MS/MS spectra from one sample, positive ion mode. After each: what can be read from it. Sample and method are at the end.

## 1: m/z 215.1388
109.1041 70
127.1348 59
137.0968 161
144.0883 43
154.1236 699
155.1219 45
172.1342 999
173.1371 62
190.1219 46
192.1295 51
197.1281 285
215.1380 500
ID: Likely formula C10H18N2O3 ([M+H]+, ion C10H19N2O3+). tR 162 s.
Chance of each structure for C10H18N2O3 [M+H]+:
  Dethiobiotin, CC1NC(=O)NC1CCCCCC(=O)O (0.38)
  2-[1-[(carbamoylamino)methyl]cyclohexyl]acetic acid, NC(=O)NCC1(CC(=O)O)CCCCC1 (0.16)
  something else (0.46)
Assigned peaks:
  137.0968 C9H13O+
  154.1236 C9H16NO+
  172.1342 C9H18NO2+
  197.1281 C10H17N2O2+
  215.1380 C10H19N2O3+ precursor

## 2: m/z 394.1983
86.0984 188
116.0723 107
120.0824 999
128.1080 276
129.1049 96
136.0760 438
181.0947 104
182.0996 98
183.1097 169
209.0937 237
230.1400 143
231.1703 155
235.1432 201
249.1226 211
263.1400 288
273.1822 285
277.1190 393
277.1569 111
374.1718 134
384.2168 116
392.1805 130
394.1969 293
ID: Likely formula C19H27N3O6 ([M+H]+, ion C19H28N3O6+). tR 168 s.
Assigned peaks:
  120.0824 C8H10N+
  128.1080 C7H14NO+
  136.0760 C8H10NO+
  230.1400 C11H20NO4+
  231.1703 C11H23N2O3+
  235.1432 C13H19N2O2+
  249.1226 C13H17N2O3+
  263.1400 C14H19N2O3+
  277.1190 C14H17N2O4+
  394.1969 C19H28N3O6+ precursor

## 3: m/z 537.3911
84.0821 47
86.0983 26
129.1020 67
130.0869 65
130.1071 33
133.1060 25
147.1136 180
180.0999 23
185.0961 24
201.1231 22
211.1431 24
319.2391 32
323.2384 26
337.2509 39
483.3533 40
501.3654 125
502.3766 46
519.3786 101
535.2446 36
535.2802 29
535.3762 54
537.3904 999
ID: Likely formula C30H52N2O6 ([M+H]+, ion C30H53N2O6+). Class: Steroids and steroid derivatives. tR 232 s.
Assigned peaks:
  84.0821 C5H10N+
  129.1020 C6H13N2O+
  130.0869 C6H12NO2+
  147.1136 C6H15N2O2+
  180.0999 C10H14NO2+
  185.0961 C13H13O+
  201.1231 C9H17N2O3+
  211.1431 C11H19N2O2+
  319.2391 C19H31N2O2+
  337.2509 C19H33N2O3+
  501.3654 C30H49N2O4+
  519.3786 C30H51N2O5+
  537.3904 C30H53N2O6+ precursor

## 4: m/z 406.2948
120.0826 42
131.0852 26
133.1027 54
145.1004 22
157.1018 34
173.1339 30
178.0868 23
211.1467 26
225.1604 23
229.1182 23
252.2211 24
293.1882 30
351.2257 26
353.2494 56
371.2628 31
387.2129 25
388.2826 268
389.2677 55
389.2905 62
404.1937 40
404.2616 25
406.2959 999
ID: Ion formula C24H40NO4+; adduct and structure open. tR 252 s.
Assigned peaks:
  131.0852 C10H11+
  133.1027 C10H13+
  145.1004 C11H13+
  157.1018 C12H13+
  173.1339 C13H17+
  178.0868 C10H12NO2+
  211.1467 C16H19+
  293.1882 C21H25O+
  353.2494 C24H33O2+
  388.2826 C24H38NO3+
  389.2677 C24H37O4+
  406.2959 C24H40NO4+ precursor

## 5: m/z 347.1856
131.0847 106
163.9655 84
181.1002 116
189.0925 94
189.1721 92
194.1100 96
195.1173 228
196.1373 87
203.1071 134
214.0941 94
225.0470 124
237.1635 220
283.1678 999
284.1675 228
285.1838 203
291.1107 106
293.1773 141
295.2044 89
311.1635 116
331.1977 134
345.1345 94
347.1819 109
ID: Ion formula C20H27O5+; adduct and structure open. tR 264 s.
Assigned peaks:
  131.0847 C10H11+
  181.1002 C14H13+
  189.0925 C12H13O2+
  195.1173 C15H15+
  203.1071 C13H15O2+
  237.1635 C18H21+
  283.1678 C19H23O2+
  285.1838 C19H25O2+
  293.1773 C17H25O4+
  311.1635 C20H23O3+
  347.1819 C20H27O5+ precursor

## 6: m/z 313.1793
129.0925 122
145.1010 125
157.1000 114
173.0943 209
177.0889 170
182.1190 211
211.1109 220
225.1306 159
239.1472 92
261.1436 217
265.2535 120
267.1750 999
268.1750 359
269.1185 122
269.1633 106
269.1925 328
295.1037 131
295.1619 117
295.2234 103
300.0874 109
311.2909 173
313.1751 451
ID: Ion formula C20H25O3+; adduct and structure open. tR 265 s.
Assigned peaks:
  129.0925 C7H13O2+
  145.1010 C11H13+
  157.1000 C12H13+
  173.0943 C12H13O+
  211.1109 C15H15O+
  267.1750 C19H23O+
  269.1185 C17H17O3+
  269.1925 C19H25O+

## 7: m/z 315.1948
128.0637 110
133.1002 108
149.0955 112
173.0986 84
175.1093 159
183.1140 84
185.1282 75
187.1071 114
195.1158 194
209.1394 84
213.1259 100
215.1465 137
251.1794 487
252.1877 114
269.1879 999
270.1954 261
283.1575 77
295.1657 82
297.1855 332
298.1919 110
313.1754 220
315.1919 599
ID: Ion formula C20H27O3+; adduct and structure open. tR 295 s.
Assigned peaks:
  133.1002 C10H13+
  149.0955 C10H13O+
  195.1158 C15H15+
  213.1259 C15H17O+
  251.1794 C19H23+
  269.1879 C19H25O+
  297.1855 C20H25O2+
  315.1919 C20H27O3+ precursor

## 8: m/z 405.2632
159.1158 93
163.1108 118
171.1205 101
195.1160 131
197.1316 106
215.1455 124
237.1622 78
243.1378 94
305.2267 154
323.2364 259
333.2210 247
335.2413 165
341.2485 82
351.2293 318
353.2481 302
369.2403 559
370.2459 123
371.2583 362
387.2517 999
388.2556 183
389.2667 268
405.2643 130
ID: Ion formula C24H37O5+; adduct and structure open. Class: Steroids and steroid derivatives. tR 296 s.
Assigned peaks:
  159.1158 C12H15+
  163.1108 C11H15O+
  195.1160 C15H15+
  197.1316 C15H17+
  243.1378 C16H19O2+
  305.2267 C23H29+
  323.2364 C23H31O+
  333.2210 C24H29O+
  341.2485 C23H33O2+
  351.2293 C24H31O2+
  369.2403 C24H33O3+
  387.2517 C24H35O4+
  405.2643 C24H37O5+ precursor

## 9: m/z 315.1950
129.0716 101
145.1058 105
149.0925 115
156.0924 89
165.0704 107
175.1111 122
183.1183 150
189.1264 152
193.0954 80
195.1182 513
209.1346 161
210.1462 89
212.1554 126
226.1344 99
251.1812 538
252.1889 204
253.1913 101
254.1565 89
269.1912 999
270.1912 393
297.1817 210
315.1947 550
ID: Ion formula C20H27O3+; adduct and structure open. tR 316 s.
Assigned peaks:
  165.0704 C13H9+
  175.1111 C12H15O+
  183.1183 C14H15+
  189.1264 C13H17O+
  195.1182 C15H15+
  251.1812 C19H23+
  269.1912 C19H25O+
  297.1817 C20H25O2+
  315.1947 C20H27O3+ precursor

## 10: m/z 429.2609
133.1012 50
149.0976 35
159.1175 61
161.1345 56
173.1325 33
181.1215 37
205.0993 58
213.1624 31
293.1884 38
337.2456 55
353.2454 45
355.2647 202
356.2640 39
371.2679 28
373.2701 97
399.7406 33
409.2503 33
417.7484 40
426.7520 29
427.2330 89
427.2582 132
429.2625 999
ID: Ion formula C24H38NaO5+; adduct and structure open. Class: Steroids and steroid derivatives. This ion alone may not settle the call. tR 316 s.
Assigned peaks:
  133.1012 C10H13+
  149.0976 C10H13O+
  159.1175 C12H15+
  173.1325 C13H17+
  355.2647 C24H35O2+
  429.2625 C24H38NaO5+ precursor

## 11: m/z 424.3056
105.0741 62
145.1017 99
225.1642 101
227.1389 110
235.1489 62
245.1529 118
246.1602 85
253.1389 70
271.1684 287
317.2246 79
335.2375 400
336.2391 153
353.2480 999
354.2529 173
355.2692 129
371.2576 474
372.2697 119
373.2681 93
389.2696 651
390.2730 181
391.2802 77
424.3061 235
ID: Likely formula C24H38O5 ([M+NH4]+, ion C24H42NO5+). tR 317 s.
Chance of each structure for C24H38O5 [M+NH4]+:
  7-Ketodeoxycholic acid, CC(CCC(=O)O)C1CCC2C3C(=O)CC4CC(O)CCC4(C)C3CC(O)C12C (0.30)
  3alpha,12beta-Dihydroxy-11-oxo-5beta-cholan-24-oic Acid, CC(CCC(=O)O)C1CCC2C3CCC4CC(O)CCC4(C)C3C(=O)C(O)C12C (0.04)
  something else (0.66)
Assigned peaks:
  145.1017 C11H13+
  225.1642 C17H21+
  335.2375 C24H31O+
  353.2480 C24H33O2+
  371.2576 C24H35O3+
  389.2696 C24H37O4+
  424.3061 C24H42NO5+ precursor

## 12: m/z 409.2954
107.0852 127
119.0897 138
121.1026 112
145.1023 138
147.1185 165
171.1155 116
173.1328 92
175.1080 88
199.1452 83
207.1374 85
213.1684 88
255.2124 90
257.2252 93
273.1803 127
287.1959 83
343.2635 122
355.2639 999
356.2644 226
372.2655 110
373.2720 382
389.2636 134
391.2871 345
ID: Ion formula C24H41O5+; adduct and structure open. Class: Steroids and steroid derivatives. tR 363 s.
Chance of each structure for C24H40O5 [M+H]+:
  Muricholic acid, CC(CCC(=O)O)C1CCC2C3C(O)C(O)C4CC(O)CCC4(C)C3CCC12C (0.07)
  1,3,12-Trihydroxycholan-24-oic acid, CC(CCC(=O)O)C1CCC2C3CCC4CC(O)CC(O)C4(C)C3CC(O)C12C (0.04)
  something else (0.89)
Assigned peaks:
  107.0852 C8H11+
  121.1026 C9H13+
  145.1023 C11H13+
  171.1155 C13H15+
  173.1328 C13H17+
  207.1374 C13H19O2+
  257.2252 C19H29+
  343.2635 C23H35O2+
  355.2639 C24H35O2+
  373.2720 C24H37O3+
  391.2871 C24H39O4+

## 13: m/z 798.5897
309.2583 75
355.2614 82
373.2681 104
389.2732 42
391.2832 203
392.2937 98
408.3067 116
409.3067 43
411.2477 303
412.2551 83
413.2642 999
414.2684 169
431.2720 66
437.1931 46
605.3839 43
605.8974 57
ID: Ion formula C48H80NO8+; adduct and structure open. This ion alone may not settle the call. tR 389 s.
Assigned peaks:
  309.2583 C23H33+
  355.2614 C24H35O2+
  391.2832 C24H39O4+
  392.2937 C27H38NO+
  409.3067 C28H41O2+
  413.2642 C26H37O4+
  431.2720 C33H35+

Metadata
Source: Mus musculus
Instrument: maXis
Preparation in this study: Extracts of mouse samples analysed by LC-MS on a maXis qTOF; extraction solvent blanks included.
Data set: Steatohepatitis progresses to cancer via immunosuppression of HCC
